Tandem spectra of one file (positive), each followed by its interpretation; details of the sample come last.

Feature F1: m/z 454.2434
m/z=109.0645; I=43.8; annotation=C7H9O+
m/z=119.0857; I=49.4; annotation=C9H11+
m/z=239.1432; I=40.0; annotation=C17H19O+
m/z=267.1376; I=45.3
m/z=281.1530; I=61.5
m/z=285.1482; I=53.0
m/z=299.1636; I=45.8
m/z=313.1430; I=50.0
m/z=313.1799; I=55.1; annotation=C20H25O3+
m/z=327.1591; I=74.1; annotation=C20H23O4+
m/z=331.1541; I=41.9
m/z=341.1744; I=59.7; annotation=C21H25O4+
m/z=345.1704; I=50.8; annotation=C20H25O5+
m/z=355.1538; I=42.6; annotation=C21H23O5+ loss of C2H13NO3
m/z=359.1855; I=100.0; annotation=C21H27O5+ loss of C2H9NO3
m/z=369.1690; I=57.4; annotation=C22H25O5+ loss of CH11NO3
m/z=373.1672; I=43.1
m/z=373.1980; I=44.8
m/z=387.1815; I=93.1; annotation=C22H27O6+ loss of CH9NO2
m/z=405.1420; I=47.6
m/z=405.1971; I=88.9
m/z=419.2081; I=87.5; annotation=C23H31O7+ loss of H2O + NH3
Identity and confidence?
Ion C23H36NO8+, likely [M+NH4]+ of C23H32O8; structure open. Observed at 520 s.

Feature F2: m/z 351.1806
m/z=107.0855; I=20.9; annotation=C8H11+
m/z=119.0854; I=23.3; annotation=C9H11+
m/z=157.1011; I=22.8; annotation=C12H13+
m/z=171.1168; I=26.4; annotation=C13H15+
m/z=199.1118; I=28.9; annotation=C14H15O+
m/z=213.1276; I=29.7; annotation=C15H17O+
m/z=217.1227; I=22.1; annotation=C14H17O2+
m/z=227.1421; I=19.4; annotation=C16H19O+
m/z=231.1385; I=22.8; annotation=C15H19O2+
m/z=235.1329; I=100.0; annotation=C14H19O3+
m/z=241.1228; I=30.0; annotation=C16H17O2+
m/z=245.1171; I=21.7; annotation=C15H17O3+
m/z=245.1531; I=22.8; annotation=C16H21O2+
m/z=255.1385; I=22.2; annotation=C17H19O2+ loss of C2H8O4
m/z=259.1331; I=38.0; annotation=C16H19O3+ loss of C3H8O3
m/z=273.1485; I=40.0; annotation=C17H21O3+ loss of C2H6O3
m/z=291.1589; I=30.1; annotation=C17H23O4+ loss of C2H4O2
m/z=301.1431; I=28.7; annotation=C18H21O4+ loss of CH6O2
m/z=301.1795; I=20.5
m/z=319.1539; I=33.3; annotation=C18H23O5+ loss of CH4O
m/z=333.1696; I=24.3; annotation=C19H25O5+ loss of H2O
m/z=351.1797; I=37.0; annotation=precursor
What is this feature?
Composition C19H27O6+; not identified further. Observed at 518 s.

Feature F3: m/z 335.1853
m/z=93.0700; I=36.3; annotation=C7H9+
m/z=95.0855; I=37.7; annotation=C7H11+
m/z=105.0699; I=36.6; annotation=C8H9+
m/z=111.0805; I=38.9; annotation=C7H11O+
m/z=119.0855; I=46.2; annotation=C9H11+
m/z=139.0755; I=60.4; annotation=C8H11O2+
m/z=145.1012; I=38.1; annotation=C11H13+
m/z=159.1170; I=44.4; annotation=C12H15+
m/z=173.0962; I=37.4; annotation=C12H13O+
m/z=187.1118; I=38.5; annotation=C13H15O+
m/z=215.1073; I=43.5; annotation=C14H15O2+
m/z=215.1429; I=38.8; annotation=C15H19O+
m/z=229.1219; I=36.9; annotation=C15H17O2+
m/z=233.1169; I=41.8; annotation=C14H17O3+
m/z=243.1006; I=39.2
m/z=243.1380; I=53.6; annotation=C16H19O2+ loss of C3H8O3
m/z=257.1534; I=72.3; annotation=C17H21O2+ loss of C2H6O3
m/z=275.1639; I=51.2; annotation=C17H23O3+ loss of C2H4O2
m/z=285.1481; I=37.5; annotation=C18H21O3+ loss of CH6O2
m/z=303.1589; I=68.1; annotation=C18H23O4+ loss of CH4O
m/z=317.1743; I=56.0; annotation=C19H25O4+ loss of H2O
m/z=335.1850; I=100.0; annotation=precursor
Annotation?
Composition C19H27O5+; not identified further. Observed at 520 s.

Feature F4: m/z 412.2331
m/z=171.1169; I=37.9; annotation=C13H15+
m/z=229.1232; I=40.1
m/z=243.1382; I=37.0
m/z=257.1536; I=61.3
m/z=285.1483; I=63.9; annotation=C18H21O3+
m/z=299.1642; I=64.3; annotation=C19H23O3+
m/z=303.1219; I=42.9
m/z=303.1587; I=40.9; annotation=C18H23O4+
m/z=317.1377; I=44.4; annotation=C18H21O5+ loss of C3H13NO2
m/z=317.1746; I=91.8; annotation=C19H25O4+ loss of C2H9NO3
m/z=321.1702; I=36.7; annotation=C18H25O5+ loss of C3H9NO2
m/z=327.1587; I=54.2; annotation=C20H23O4+ loss of CH11NO3
m/z=335.1519; I=42.9
m/z=335.1857; I=40.7; annotation=C19H27O5+ loss of C2H7NO2
m/z=345.1701; I=100.0; annotation=C20H25O5+ loss of CH9NO2
m/z=349.2011; I=59.1; annotation=C20H29O5+ loss of CH5NO2
m/z=359.1850; I=37.3; annotation=C21H27O5+ loss of 2 H2O + NH3
m/z=363.1399; I=47.9
m/z=363.1828; I=75.7
m/z=377.1524; I=37.5
m/z=377.1985; I=73.2
m/z=395.2123; I=58.1
Identity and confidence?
Ion C21H34NO7+, likely [M+NH4]+ of C21H30O7; structure open. Observed at 519 s.

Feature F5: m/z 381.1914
m/z=95.0855; I=47.5; annotation=C7H11+
m/z=107.0856; I=50.1; annotation=C8H11+
m/z=109.0647; I=46.5; annotation=C7H9O+
m/z=119.0855; I=65.2; annotation=C9H11+
m/z=171.1167; I=44.6; annotation=C13H15+
m/z=173.0963; I=53.6; annotation=C12H13O+
m/z=183.1168; I=53.4; annotation=C14H15+
m/z=187.1119; I=56.2; annotation=C13H15O+
m/z=201.1279; I=45.9; annotation=C14H17O+
m/z=211.1123; I=56.4
m/z=229.1224; I=70.7; annotation=C15H17O2+
m/z=243.1381; I=79.7; annotation=C16H19O2+
m/z=257.1169; I=47.8
m/z=261.1487; I=48.2; annotation=C16H21O3+
m/z=271.1328; I=76.4; annotation=C17H19O3+
m/z=285.1484; I=62.2; annotation=C18H21O3+ loss of C2H8O4
m/z=289.1433; I=60.2; annotation=C17H21O4+ loss of C3H8O3
m/z=303.1587; I=82.4; annotation=C18H23O4+ loss of C2H6O3
m/z=317.1381; I=48.9; annotation=C18H21O5+ loss of C2H8O2
m/z=331.1537; I=59.4; annotation=C19H23O5+ loss of CH6O2
m/z=349.1646; I=78.2; annotation=C19H25O6+ loss of CH4O
m/z=381.1888; I=100.0; annotation=precursor
What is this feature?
Ion C20H29O7+, likely [M+H]+ of C20H28O7; structure open. Observed at 519 s.

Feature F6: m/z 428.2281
m/z=133.1013; I=32.8; annotation=C10H13+
m/z=199.1124; I=32.3; annotation=C14H15O+
m/z=227.1079; I=32.0
m/z=241.1234; I=39.2
m/z=245.1168; I=35.7
m/z=255.1385; I=36.1
m/z=259.1322; I=38.3
m/z=269.1172; I=42.0
m/z=273.1483; I=53.4
m/z=283.1328; I=38.4; annotation=C18H19O3+
m/z=287.1276; I=40.1
m/z=301.1431; I=75.9; annotation=C18H21O4+
m/z=315.1592; I=38.2; annotation=C19H23O4+
m/z=319.1538; I=57.0; annotation=C18H23O5+
m/z=329.1380; I=59.0; annotation=C19H21O5+ loss of C2H13NO3
m/z=333.1695; I=73.7; annotation=C19H25O5+ loss of C2H9NO3
m/z=343.1537; I=32.3; annotation=C20H23O5+ loss of CH11NO3
m/z=347.1490; I=50.1; annotation=C19H23O6+ loss of C2H11NO2
m/z=351.1808; I=40.7; annotation=C19H27O6+ loss of C2H7NO2
m/z=361.1650; I=100.0; annotation=C20H25O6+ loss of CH9NO2
m/z=379.1755; I=91.1; annotation=C20H27O7+ loss of CH7NO
m/z=393.1907; I=50.3; annotation=C21H29O7+ loss of H2O + NH3
Best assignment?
Ion C21H34NO8+, likely [M+NH4]+ of C21H30O8; structure open. Observed at 520 s.

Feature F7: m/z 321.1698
m/z=133.1011; I=27.9; annotation=C10H13+
m/z=139.0755; I=36.8; annotation=C8H11O2+
m/z=145.1010; I=24.6; annotation=C11H13+
m/z=157.1013; I=24.5; annotation=C12H13+
m/z=159.0805; I=31.3; annotation=C11H11O+
m/z=159.1169; I=29.2; annotation=C12H15+
m/z=173.0962; I=29.8; annotation=C12H13O+
m/z=173.1327; I=27.5; annotation=C13H17+
m/z=187.1118; I=36.6; annotation=C13H15O+
m/z=201.0910; I=29.2; annotation=C13H13O2+
m/z=201.1274; I=42.2; annotation=C14H17O+
m/z=215.1070; I=28.2; annotation=C14H15O2+
m/z=215.1431; I=28.1; annotation=C15H19O+
m/z=229.1220; I=45.9; annotation=C15H17O2+ loss of C3H8O3
m/z=243.1379; I=41.8; annotation=C16H19O2+ loss of C2H6O3
m/z=247.1324; I=24.3; annotation=C15H19O3+ loss of C3H6O2
m/z=261.1485; I=37.1; annotation=C16H21O3+ loss of C2H4O2
m/z=271.1328; I=26.0; annotation=C17H19O3+ loss of CH6O2
m/z=289.1070; I=25.3
m/z=289.1432; I=47.9; annotation=C17H21O4+ loss of CH4O
m/z=303.1587; I=37.6; annotation=C18H23O4+ loss of H2O
m/z=321.1692; I=100.0; annotation=precursor
Identity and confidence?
Composition C18H25O5+; not identified further. Observed at 522 s.

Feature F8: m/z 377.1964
m/z=105.0698; I=33.3; annotation=C8H9+
m/z=119.0856; I=41.3; annotation=C9H11+
m/z=145.1011; I=34.8; annotation=C11H13+
m/z=157.1015; I=36.7; annotation=C12H13+
m/z=169.1010; I=33.3; annotation=C13H13+
m/z=171.1168; I=36.6; annotation=C13H15+
m/z=211.1125; I=36.2; annotation=C15H15O+
m/z=225.1279; I=46.1; annotation=C16H17O+
m/z=239.1437; I=42.1; annotation=C17H19O+
m/z=243.1379; I=33.6; annotation=C16H19O2+
m/z=253.1585; I=34.6; annotation=C18H21O+
m/z=257.1532; I=41.3; annotation=C17H21O2+
m/z=267.1376; I=43.2; annotation=C18H19O2+
m/z=271.1684; I=48.5; annotation=C18H23O2+
m/z=281.1532; I=54.2; annotation=C19H21O2+ loss of C2H8O4
m/z=285.1480; I=52.4; annotation=C18H21O3+ loss of C3H8O3
m/z=299.1635; I=67.4; annotation=C19H23O3+ loss of C2H6O3
m/z=317.1745; I=50.0; annotation=C19H25O4+ loss of C2H4O2
m/z=327.1588; I=66.4; annotation=C20H23O4+ loss of CH6O2
m/z=345.1700; I=70.0; annotation=C20H25O5+ loss of CH4O
m/z=359.1851; I=68.3; annotation=C21H27O5+ loss of H2O
m/z=377.1955; I=100.0; annotation=precursor
Best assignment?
Composition C21H29O6+; not identified further. Observed at 517 s.

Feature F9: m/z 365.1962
m/z=107.0856; I=48.0; annotation=C8H11+
m/z=135.0804; I=44.7; annotation=C9H11O+
m/z=145.1014; I=45.3; annotation=C11H13+
m/z=157.1013; I=54.0; annotation=C12H13+
m/z=159.0807; I=43.5; annotation=C11H11O+
m/z=159.1170; I=44.8; annotation=C12H15+
m/z=171.1168; I=51.1; annotation=C13H15+
m/z=199.1117; I=47.8; annotation=C14H15O+
m/z=213.1275; I=51.1; annotation=C15H17O+
m/z=217.1227; I=45.3; annotation=C14H17O2+
m/z=227.1070; I=52.2
m/z=245.1172; I=48.3; annotation=C15H17O3+
m/z=245.1539; I=44.9; annotation=C16H21O2+
m/z=255.1386; I=59.1; annotation=C17H19O2+
m/z=259.1327; I=45.5; annotation=C16H19O3+
m/z=269.1535; I=44.3; annotation=C18H21O2+ loss of C2H8O4
m/z=273.1486; I=59.3; annotation=C17H21O3+ loss of C3H8O3
m/z=287.1640; I=100.0; annotation=C18H23O3+ loss of C2H6O3
m/z=315.1585; I=60.7; annotation=C19H23O4+ loss of CH6O2
m/z=333.1691; I=78.4; annotation=C19H25O5+ loss of CH4O
m/z=347.1856; I=52.2; annotation=C20H27O5+ loss of H2O
m/z=365.1965; I=76.6; annotation=precursor
What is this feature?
Composition C20H29O6+; not identified further. Observed at 524 s.

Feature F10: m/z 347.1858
m/z=107.0856; I=27.2; annotation=C8H11+
m/z=109.1011; I=26.1; annotation=C8H13+
m/z=119.0855; I=24.4; annotation=C9H11+
m/z=143.0857; I=26.4; annotation=C11H11+
m/z=145.1011; I=26.4; annotation=C11H13+
m/z=157.1015; I=38.5; annotation=C12H13+
m/z=159.1170; I=28.9; annotation=C12H15+
m/z=171.1166; I=31.3; annotation=C13H15+
m/z=185.0960; I=24.3; annotation=C13H13O+
m/z=195.1171; I=27.0; annotation=C15H15+
m/z=199.1119; I=32.6; annotation=C14H15O+
m/z=213.1271; I=33.4; annotation=C15H17O+
m/z=227.1430; I=36.9; annotation=C16H19O+
m/z=241.1228; I=25.3; annotation=C16H17O2+
m/z=255.1377; I=36.7; annotation=C17H19O2+ loss of C3H8O3
m/z=269.1219; I=25.7
m/z=269.1534; I=40.9; annotation=C18H21O2+ loss of C2H6O3
m/z=287.1639; I=69.4; annotation=C18H23O3+ loss of C2H4O2
m/z=301.1797; I=32.1; annotation=C19H25O3+ loss of CH2O2
m/z=315.1588; I=46.7; annotation=C19H23O4+ loss of CH4O
m/z=329.1748; I=47.5; annotation=C20H25O4+ loss of H2O
m/z=347.1851; I=100.0; annotation=precursor
Annotation?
Composition C20H27O5+; not identified further. Observed at 522 s.

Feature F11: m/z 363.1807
m/z=157.1010; I=39.2; annotation=C12H13+
m/z=159.1171; I=42.5; annotation=C12H15+
m/z=171.1167; I=48.2; annotation=C13H15+
m/z=183.1170; I=47.3; annotation=C14H15+
m/z=197.1327; I=46.4; annotation=C15H17+
m/z=211.1125; I=45.8; annotation=C15H15O+
m/z=225.1276; I=60.9; annotation=C16H17O+
m/z=229.1227; I=43.5; annotation=C15H17O2+
m/z=239.1429; I=45.3; annotation=C17H19O+
m/z=243.1380; I=50.7; annotation=C16H19O2+
m/z=253.1228; I=40.5; annotation=C17H17O2+
m/z=257.1535; I=56.4; annotation=C17H21O2+
m/z=271.1326; I=62.6; annotation=C17H19O3+ loss of C3H8O3
m/z=285.1481; I=83.0; annotation=C18H21O3+ loss of C2H6O3
m/z=285.1839; I=39.5; annotation=C19H25O2+ loss of CH2O4
m/z=299.1636; I=42.3; annotation=C19H23O3+ loss of CH2O2 + H2O
m/z=303.1588; I=51.1; annotation=C18H23O4+ loss of C2H4O2
m/z=313.1429; I=45.7; annotation=C19H21O4+ loss of CH6O2
m/z=331.1541; I=65.6; annotation=C19H23O5+ loss of CH4O
m/z=345.1690; I=57.9; annotation=C20H25O5+ loss of H2O
m/z=345.2067; I=39.1
m/z=363.1794; I=100.0; annotation=precursor
What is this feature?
Composition C20H27O6+; not identified further. Observed at 517 s.

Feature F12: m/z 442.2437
m/z=189.0914; I=37.6; annotation=C12H13O2+
m/z=203.1063; I=41.1; annotation=C13H15O2+
m/z=255.1382; I=48.0
m/z=269.1534; I=52.1
m/z=273.1144; I=40.1
m/z=273.1473; I=38.7
m/z=283.1327; I=38.4
m/z=287.1637; I=38.0
m/z=297.1480; I=54.1; annotation=C19H21O3+
m/z=301.1428; I=46.9
m/z=315.1586; I=74.4; annotation=C19H23O4+
m/z=329.1740; I=65.6; annotation=C20H25O4+
m/z=333.1327; I=40.1
m/z=333.1696; I=48.2; annotation=C19H25O5+
m/z=343.1543; I=65.1; annotation=C20H23O5+ loss of C2H13NO3
m/z=347.1859; I=61.0; annotation=C20H27O5+ loss of C2H9NO3
m/z=357.1696; I=55.6; annotation=C21H25O5+ loss of CH11NO3
m/z=361.1656; I=52.7; annotation=C20H25O6+ loss of C2H11NO2
m/z=375.1816; I=100.0; annotation=C21H27O6+ loss of CH9NO2
m/z=393.1449; I=55.3
m/z=393.1966; I=78.4
m/z=407.2101; I=57.3
What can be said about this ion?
Ion C22H36NO8+, likely [M+NH4]+ of C22H32O8; structure open. Observed at 518 s.

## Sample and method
Source given for the study: environmental samples
MS platform: Q Exactive
Preparation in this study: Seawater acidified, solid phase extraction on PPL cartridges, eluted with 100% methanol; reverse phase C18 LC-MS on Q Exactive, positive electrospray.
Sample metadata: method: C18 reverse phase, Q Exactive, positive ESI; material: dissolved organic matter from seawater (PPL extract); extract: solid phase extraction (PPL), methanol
Data set: Lab ETNP 2017 and 2018
